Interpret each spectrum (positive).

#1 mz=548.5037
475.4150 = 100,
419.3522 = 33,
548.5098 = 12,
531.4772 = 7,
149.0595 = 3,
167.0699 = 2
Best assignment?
Ion formula C35H66NO3+; adduct and structure open. Class: Fatty Acyls. Estimated probability 1.00. RT 21.3 min.
Peak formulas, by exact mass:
419.3522: C27H47O3+
475.4150: C31H55O3+ (loss of C4H11N)
531.4772: C35H63O3+ (loss of NH3)
548.5098: C35H66NO3+ (precursor)

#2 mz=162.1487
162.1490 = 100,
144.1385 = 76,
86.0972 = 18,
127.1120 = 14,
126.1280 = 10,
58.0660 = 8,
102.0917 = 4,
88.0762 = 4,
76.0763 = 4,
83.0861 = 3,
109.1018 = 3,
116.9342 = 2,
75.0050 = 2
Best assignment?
Ion formula C8H20NO2+; adduct and structure open. Estimated probability 0.99. RT 21.4 min.
Peak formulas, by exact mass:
58.0660: C3H8N+
76.0763: C3H10NO+ (loss of C5H10O)
86.0972: C5H12N+ (loss of C3H8O2)
88.0762: C4H10NO+ (loss of C4H10O)
102.0917: C5H12NO+ (loss of C3H8O)
126.1280: C8H16N+ (loss of 2 H2O)
127.1120: C8H15O+ (loss of H2O + NH3)
144.1385: C8H18NO+ (loss of H2O)
162.1490: C8H20NO2+ (precursor)

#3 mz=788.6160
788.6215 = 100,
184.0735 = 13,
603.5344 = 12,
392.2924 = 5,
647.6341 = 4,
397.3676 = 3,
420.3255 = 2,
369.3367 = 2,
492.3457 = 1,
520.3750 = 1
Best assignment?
phosphatidylcholine; PC 36:1; C44H86NO8P; [M+H]+. RT 21.4 min.
Peak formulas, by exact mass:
184.0735: C5H15NO4P+
369.3367: C23H45O3+
397.3676: C25H49O3+
492.3457: C25H51NO6P+
520.3750: C27H55NO6P+
603.5344: C39H71O4+
647.6341: C43H83O3+
788.6215: C44H87NO8P+ (precursor)

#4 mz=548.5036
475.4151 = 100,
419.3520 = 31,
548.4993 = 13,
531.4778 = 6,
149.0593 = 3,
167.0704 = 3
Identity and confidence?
Ion formula C35H66NO3+; adduct and structure open. Class: Fatty Acyls. Estimated probability 1.00. RT 21.4 min.
Peak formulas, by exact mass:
419.3520: C27H47O3+
475.4151: C31H55O3+ (loss of C4H11N)
531.4778: C35H63O3+ (loss of NH3)
548.4993: C35H66NO3+ (precursor)

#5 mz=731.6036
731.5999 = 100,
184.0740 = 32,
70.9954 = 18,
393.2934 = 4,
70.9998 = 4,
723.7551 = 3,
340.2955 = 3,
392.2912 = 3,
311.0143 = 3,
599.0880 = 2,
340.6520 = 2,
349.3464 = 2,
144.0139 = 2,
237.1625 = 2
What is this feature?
SM 36:1;O2, C41H83N2O6P, [M+H]+; sphingomyelin by its class-specific fragments. Only the total of carbons and double bonds is known. RT 21.4 min.
Peak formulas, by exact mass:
184.0740: C5H15NO4P+
349.3464: C24H45O+
392.2912: C20H43NO4P+
731.5999: C41H84N2O6P+ (precursor)

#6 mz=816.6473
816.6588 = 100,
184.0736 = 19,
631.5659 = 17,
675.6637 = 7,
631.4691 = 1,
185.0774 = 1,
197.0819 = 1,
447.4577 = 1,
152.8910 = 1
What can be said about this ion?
phosphatidylcholine; PC 38:1; C46H90NO8P; [M+H]+. Only the total of carbons and double bonds is known. RT 21.5 min.
Peak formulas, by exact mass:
184.0736: C5H15NO4P+
197.0819: C10H13O4+
447.4577: C31H59O+
631.4691: C35H68O7P+
631.5659: C41H75O4+
816.6588: C46H91NO8P+ (precursor)

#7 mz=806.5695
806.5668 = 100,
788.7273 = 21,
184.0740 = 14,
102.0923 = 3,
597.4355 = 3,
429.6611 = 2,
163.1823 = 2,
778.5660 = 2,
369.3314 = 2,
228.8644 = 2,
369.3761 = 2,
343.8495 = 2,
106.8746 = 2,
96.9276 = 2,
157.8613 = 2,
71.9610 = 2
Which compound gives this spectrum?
Lipid: PC 38:6 (C46H80NO8P, [M+H]+). RT 21.5 min.
Peak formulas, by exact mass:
102.0923: C5H12NO+
184.0740: C5H15NO4P+
369.3761: C24H49O2+
806.5668: C46H81NO8P+ (precursor)

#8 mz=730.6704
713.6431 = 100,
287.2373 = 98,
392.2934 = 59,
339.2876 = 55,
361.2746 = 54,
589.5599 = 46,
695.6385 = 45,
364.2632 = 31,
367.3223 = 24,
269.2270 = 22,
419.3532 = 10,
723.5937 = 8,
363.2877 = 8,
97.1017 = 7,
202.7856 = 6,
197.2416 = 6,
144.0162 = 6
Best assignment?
The ion is best explained as C47H88NO4+. RT 21.5 min.
Peak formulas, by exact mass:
97.1017: C7H13+
269.2270: C20H29+
287.2373: C20H31O+
339.2876: C21H39O3+
361.2746: C23H37O3+
363.2877: C23H39O3+
367.3223: C23H43O3+
419.3532: C27H47O3+
589.5599: C39H73O3+
695.6385: C47H83O3+ (loss of H2O + NH3)
713.6431: C47H85O4+ (loss of NH3)

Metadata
Organism: Mus musculus
Instrument: Q Exactive
Run details: material: whole brain; genotype: wild type; extract: chloroform lipid extract, 3x diluted
Study: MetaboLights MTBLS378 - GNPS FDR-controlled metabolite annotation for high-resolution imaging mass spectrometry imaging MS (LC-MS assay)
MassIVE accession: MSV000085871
